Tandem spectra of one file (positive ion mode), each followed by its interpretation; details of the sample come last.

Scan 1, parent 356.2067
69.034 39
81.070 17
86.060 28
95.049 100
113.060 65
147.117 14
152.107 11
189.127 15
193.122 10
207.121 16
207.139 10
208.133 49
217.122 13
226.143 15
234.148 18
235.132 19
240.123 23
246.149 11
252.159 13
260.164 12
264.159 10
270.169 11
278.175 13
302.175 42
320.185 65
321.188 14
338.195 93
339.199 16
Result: Ion formula C18H30NO6+; adduct and structure open. Confidence 0.99. Observed at 3.8 min.
Assigned peaks: 338.195 C18H28NO5+ | 320.185 C18H26NO4+ | 302.175 C18H24NO3+ | 278.175 C16H24NO3+ | 270.169 C14H24NO4+ | 264.159 C15H22NO3+ | 260.164 C16H22NO2+ | 252.159 C14H22NO3+ | 246.149 C15H20NO2+ | 240.123 C12H18NO4+ | 235.132 C14H19O3+ | 234.148 C14H20NO2+ | 226.143 C12H20NO3+ | 208.133 C12H18NO2+ | 207.139 C13H19O2+ | 193.122 C12H17O2+ | 189.127 C13H17O+ | 152.107 C9H14NO+ | 147.117 C11H15+ | 113.060 C6H9O2+ | 95.049 C6H7O+ | 86.060 C4H8NO+ | 81.070 C6H9+ | 69.034 C4H5O+

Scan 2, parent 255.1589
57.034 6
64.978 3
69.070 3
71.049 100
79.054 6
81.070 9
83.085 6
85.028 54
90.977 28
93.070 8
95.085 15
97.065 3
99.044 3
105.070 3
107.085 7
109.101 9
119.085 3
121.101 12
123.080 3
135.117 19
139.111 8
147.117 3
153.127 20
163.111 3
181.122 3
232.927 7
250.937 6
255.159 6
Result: Ion formula C14H23O4+; adduct and structure open. Confidence 0.96. Observed at 3.8 min.
Assigned peaks: 255.159 C14H23O4+ (precursor) | 153.127 C10H17O+ | 139.111 C9H15O+ | 135.117 C10H15+ | 121.101 C9H13+ | 109.101 C8H13+ | 107.085 C8H11+ | 95.085 C7H11+ | 93.070 C7H9+ | 85.028 C4H5O2+ | 83.085 C6H11+ | 81.070 C6H9+ | 79.054 C6H7+ | 71.049 C4H7O+ | 57.034 C3H5O+

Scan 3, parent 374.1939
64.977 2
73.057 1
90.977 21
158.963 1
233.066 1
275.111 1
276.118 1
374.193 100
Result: No confident match or formula. Observed at 3.9 min.

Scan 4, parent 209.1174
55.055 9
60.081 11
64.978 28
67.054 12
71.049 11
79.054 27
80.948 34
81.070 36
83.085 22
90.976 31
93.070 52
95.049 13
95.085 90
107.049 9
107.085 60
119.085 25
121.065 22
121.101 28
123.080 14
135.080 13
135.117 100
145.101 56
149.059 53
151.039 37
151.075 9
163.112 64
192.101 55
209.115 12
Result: Ion formula C12H17O3+; adduct and structure open. Confidence 1.00. Observed at 4.1 min.
Assigned peaks: 209.115 C12H17O3+ (precursor) | 163.112 C11H15O+ | 151.075 C9H11O2+ | 151.039 C8H7O3+ | 149.059 C9H9O2+ | 145.101 C11H13+ | 135.117 C10H15+ | 135.080 C9H11O+ | 123.080 C8H11O+ | 121.101 C9H13+ | 121.065 C8H9O+ | 119.085 C9H11+ | 107.085 C8H11+ | 107.049 C7H7O+ | 95.085 C7H11+ | 95.049 C6H7O+ | 93.070 C7H9+ | 83.085 C6H11+ | 81.070 C6H9+ | 79.054 C6H7+ | 71.049 C4H7O+ | 67.054 C5H7+ | 55.055 C4H7+

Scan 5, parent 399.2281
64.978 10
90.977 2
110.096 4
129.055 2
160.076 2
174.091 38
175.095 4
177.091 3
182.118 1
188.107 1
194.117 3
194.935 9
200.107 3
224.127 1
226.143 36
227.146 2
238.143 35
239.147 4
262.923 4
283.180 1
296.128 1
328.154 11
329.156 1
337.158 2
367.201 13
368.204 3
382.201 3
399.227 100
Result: Tentative: Mitragynine (C23H30N2O4, [M+H]+), CCC1CN2CCc3c([nH]c4cccc(OC)c34)C2CC1C(=COC)C(=O)OC, or a close isomer. Observed at 4.2 min.
Assigned peaks: 399.227 C23H31N2O4+ (precursor) | 367.201 C22H27N2O3+ | 328.154 C19H22NO4+ | 238.143 C13H20NO3+ | 226.143 C12H20NO3+ | 200.107 C13H14NO+ | 194.117 C11H16NO2+ | 174.091 C11H12NO+ | 160.076 C10H10NO+ | 129.055 C6H9O3+ | 110.096 C7H12N+

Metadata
The study covers: Aspergillus, Cladosporium
Instrument: Q Exactive Plus
Preparation in this study: Fungal cultures extracted with chloroform:methanol; LC-MS/MS on a Q Exactive Plus.
Extract: chloroform:methanol
Method: Q Exactive Plus
Project: Molecular Networking of coculture Aspergillus spp. NCA257, NCA276 and Cladosporium sp. NCA273
Repository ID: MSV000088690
